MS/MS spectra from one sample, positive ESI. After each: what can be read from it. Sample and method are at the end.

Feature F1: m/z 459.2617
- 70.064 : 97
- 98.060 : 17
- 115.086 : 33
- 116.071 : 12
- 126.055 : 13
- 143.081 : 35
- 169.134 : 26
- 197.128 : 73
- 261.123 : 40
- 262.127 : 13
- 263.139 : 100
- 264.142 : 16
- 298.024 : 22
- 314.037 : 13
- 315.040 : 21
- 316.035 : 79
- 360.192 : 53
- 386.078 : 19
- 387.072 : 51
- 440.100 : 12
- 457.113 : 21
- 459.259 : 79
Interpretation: Ion C24H35N4O5+, likely [M+H]+ of C24H34N4O5; structure open. Estimated probability 1.00. It comes off at 1.7 min.
Ranked candidates for C24H34N4O5 [M+H]+: 0.18 CC(C)C(N)C(=O)N1CCCC1C(=O)N1CCCC1C(=O)NC(Cc1ccccc1)C(=O)O (in silico); 0.82 other

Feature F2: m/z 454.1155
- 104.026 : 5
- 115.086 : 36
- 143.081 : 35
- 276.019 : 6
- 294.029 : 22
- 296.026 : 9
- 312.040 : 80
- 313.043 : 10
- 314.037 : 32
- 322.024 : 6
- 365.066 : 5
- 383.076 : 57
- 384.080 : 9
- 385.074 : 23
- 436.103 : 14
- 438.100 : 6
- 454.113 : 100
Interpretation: The ion is C17H26Cl2N3O7+. Estimated probability 0.99. It comes off at 1.7 min.

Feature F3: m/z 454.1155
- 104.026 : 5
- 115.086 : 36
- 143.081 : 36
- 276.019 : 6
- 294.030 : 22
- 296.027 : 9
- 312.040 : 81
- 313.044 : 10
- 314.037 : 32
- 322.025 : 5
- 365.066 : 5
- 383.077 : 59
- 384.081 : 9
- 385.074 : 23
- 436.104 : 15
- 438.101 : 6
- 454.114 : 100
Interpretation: The ion is C17H26Cl2N3O7+. Estimated probability 0.99. It comes off at 1.7 min.

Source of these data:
Species: Burkholderia thailandensis
Acquired on: impact II
Material: bacterial culture extract
Extract: ethyl acetate (100%)
Tags: microbeMAAST, Burkholderia, Virbrio
